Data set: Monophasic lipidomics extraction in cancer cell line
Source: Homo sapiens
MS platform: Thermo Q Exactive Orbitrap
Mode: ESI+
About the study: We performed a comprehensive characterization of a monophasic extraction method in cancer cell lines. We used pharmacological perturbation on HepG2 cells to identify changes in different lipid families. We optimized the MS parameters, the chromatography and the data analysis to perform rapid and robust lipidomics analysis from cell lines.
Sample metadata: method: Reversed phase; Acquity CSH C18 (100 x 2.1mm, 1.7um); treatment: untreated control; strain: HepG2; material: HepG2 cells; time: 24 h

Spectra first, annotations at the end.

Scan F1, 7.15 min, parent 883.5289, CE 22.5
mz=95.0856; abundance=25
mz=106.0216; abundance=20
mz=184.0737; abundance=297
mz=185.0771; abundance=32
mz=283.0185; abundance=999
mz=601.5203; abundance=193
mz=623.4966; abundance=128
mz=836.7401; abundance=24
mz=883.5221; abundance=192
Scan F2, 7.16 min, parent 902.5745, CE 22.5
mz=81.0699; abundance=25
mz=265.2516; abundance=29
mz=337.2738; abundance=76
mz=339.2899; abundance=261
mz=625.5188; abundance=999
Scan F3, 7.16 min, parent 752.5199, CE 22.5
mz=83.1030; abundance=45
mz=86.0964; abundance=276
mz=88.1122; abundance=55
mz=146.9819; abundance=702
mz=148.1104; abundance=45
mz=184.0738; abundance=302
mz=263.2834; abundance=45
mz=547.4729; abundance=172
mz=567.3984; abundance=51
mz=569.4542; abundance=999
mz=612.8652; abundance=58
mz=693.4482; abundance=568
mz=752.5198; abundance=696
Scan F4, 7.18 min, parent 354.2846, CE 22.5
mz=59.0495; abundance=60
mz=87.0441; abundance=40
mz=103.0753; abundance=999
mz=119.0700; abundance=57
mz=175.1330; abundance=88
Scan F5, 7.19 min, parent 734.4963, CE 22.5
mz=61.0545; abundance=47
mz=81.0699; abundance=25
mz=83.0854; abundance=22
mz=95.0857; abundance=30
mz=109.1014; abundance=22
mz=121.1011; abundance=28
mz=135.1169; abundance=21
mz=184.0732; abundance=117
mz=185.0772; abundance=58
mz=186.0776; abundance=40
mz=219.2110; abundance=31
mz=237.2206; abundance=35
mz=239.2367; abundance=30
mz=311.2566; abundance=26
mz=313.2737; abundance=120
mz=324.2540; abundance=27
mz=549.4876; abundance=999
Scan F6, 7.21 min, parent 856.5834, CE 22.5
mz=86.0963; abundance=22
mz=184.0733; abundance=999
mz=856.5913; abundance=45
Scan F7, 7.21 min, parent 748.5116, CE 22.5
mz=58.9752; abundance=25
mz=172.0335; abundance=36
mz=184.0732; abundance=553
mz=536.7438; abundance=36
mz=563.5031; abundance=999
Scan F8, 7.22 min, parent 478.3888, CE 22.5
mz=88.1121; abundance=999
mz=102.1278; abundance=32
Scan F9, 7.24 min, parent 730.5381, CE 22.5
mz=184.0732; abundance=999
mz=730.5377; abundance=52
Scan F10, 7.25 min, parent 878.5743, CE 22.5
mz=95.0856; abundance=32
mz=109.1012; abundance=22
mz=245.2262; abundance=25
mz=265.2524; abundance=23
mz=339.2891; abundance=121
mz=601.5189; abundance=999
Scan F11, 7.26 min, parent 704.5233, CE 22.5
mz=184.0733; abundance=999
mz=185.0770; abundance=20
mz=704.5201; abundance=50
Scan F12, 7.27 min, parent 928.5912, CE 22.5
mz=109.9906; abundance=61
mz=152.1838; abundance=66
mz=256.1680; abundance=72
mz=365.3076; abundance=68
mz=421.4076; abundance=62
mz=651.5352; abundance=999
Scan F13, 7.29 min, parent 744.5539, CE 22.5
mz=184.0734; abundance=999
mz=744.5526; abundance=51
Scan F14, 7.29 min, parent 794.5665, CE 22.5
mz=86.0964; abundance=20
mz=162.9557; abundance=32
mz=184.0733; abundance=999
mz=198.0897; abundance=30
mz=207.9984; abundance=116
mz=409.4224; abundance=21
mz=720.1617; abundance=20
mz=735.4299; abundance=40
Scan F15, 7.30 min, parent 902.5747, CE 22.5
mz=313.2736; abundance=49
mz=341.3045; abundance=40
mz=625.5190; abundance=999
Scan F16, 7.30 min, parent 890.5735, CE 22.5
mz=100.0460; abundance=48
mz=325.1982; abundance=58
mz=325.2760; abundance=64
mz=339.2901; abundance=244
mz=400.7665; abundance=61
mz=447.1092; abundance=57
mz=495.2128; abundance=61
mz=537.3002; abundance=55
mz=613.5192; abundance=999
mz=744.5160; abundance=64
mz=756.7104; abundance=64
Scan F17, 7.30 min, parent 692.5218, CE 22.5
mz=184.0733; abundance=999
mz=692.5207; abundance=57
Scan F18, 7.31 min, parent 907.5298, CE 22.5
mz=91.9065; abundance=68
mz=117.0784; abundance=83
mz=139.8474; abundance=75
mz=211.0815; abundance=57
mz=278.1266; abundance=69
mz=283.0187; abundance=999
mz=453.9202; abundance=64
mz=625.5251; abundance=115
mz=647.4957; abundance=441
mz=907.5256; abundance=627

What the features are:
F1 (883.5289): Likely formula C45H81O13P ([M+Na]+, ion C45H81NaO13P+). Class: Glycerophospholipids. Confidence 0.95.
Peak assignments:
184.0737: C9H12O4+•
283.0185: C6H13NaO9P+
601.5203: C39H69O4+
883.5221: C45H81NaO13P+ (precursor)
F2 (902.5745): Level 3: PI 38:5 | C47H81O13P | [M+NH4]+.
Peak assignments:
337.2738: C21H37O3+
339.2899: C21H39O3+
F3 (752.5199): Likely formula C40H76NO8P ([M+Na]+, ion C40H76NNaO8P+). Class: Glycerophospholipids. Confidence 0.95.
Peak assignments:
86.0964: C5H12N+
88.1122: C5H14N+
146.9819: C2H5NaO4P+
148.1104: C8H15NNa+
693.4482: C37H67NaO8P+
752.5198: C40H76NNaO8P+ (precursor)
F4 (354.2846): Likely formula C17H36O6 ([M+NH4]+, ion C17H40NO6+). Class: Organooxygen compounds. Confidence 0.93.
Possible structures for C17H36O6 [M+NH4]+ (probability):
CCCCOCCOCCOCOCCOCCOCCCC (0.28)
something else (0.72)
Peak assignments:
59.0495: C3H7O+
103.0753: C5H11O2+
119.0700: C5H11O3+
175.1330: C9H19O3+
F5 (734.4963): Lipid: PS 32:1 (C38H72NO10P, [M+H]+).
Peak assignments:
313.2737: C19H37O3+
549.4876: C35H65O4+
F6 (856.5834): Lipid PC 42:9 (C50H82NO8P, [M+H]+); chains and positions are not fixed.
Peak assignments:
184.0733: C5H15NO4P+
856.5913: C50H83NO8P+ (precursor)
F7 (748.5116): [M+H]+ of PS 33:1, C39H74NO10P (rule-based lipid annotation).
Peak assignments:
563.5031: C36H67O4+
F8 (478.3888): The ion is C29H52NO4+.
Peak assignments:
88.1121: C5H14N+
F9 (730.5381): The ion is C40H77NO8P+. Class: Glycerophospholipids.
Peak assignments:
184.0732: C5H15NO4P+
730.5377: C40H77NO8P+ (precursor)
F10 (878.5743): [M+NH4]+ of PI 36:3, C45H81O13P (rule-based lipid annotation).
Peak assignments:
339.2891: C21H39O3+
601.5189: C39H69O4+
F11 (704.5233): Lipid PC 30:1 (C38H74NO8P, [M+H]+); chains and positions are not fixed. Confidence 0.98.
Peak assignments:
184.0733: C5H15NO4P+
704.5201: C38H75NO8P+ (precursor)
F12 (928.5912): PI 40:6, C49H83O13P, [M+NH4]+; phosphatidylinositol by its class-specific fragments.
F13 (744.5539): Likely formula C41H78NO8P ([M+H]+, ion C41H79NO8P+). Class: Glycerophospholipids.
Peak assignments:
184.0734: C5H15NO4P+
744.5526: C41H79NO8P+ (precursor)
F14 (794.5665): The ion is C45H81NO8P+. Class: Glycerophospholipids.
Peak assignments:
184.0733: C5H15NO4P+
F15 (902.5747): [M+NH4]+ of PI 38:5, C47H81O13P (rule-based lipid annotation).
Peak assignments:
313.2736: C19H37O3+
341.3045: C21H41O3+
F16 (890.5735): PI 37:4, C46H81O13P, [M+NH4]+; phosphatidylinositol by its class-specific fragments. Sum composition; the individual chains are not resolved.
Peak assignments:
339.2901: C21H39O3+
537.3002: C22H50O12P+
613.5192: C40H69O4+
744.5160: C40H75NO9P+
F17 (692.5218): Lipid: PC 29:0 (C37H74NO8P, [M+H]+).
Peak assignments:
184.0733: C5H15NO4P+
692.5207: C37H75NO8P+ (precursor)
F18 (907.5298): Likely formula C47H81O13P ([M+Na]+, ion C47H81NaO13P+). Class: Glycerophospholipids.
Peak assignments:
211.0815: C7H15O7+
283.0187: C6H13NaO9P+
907.5256: C47H81NaO13P+ (precursor)
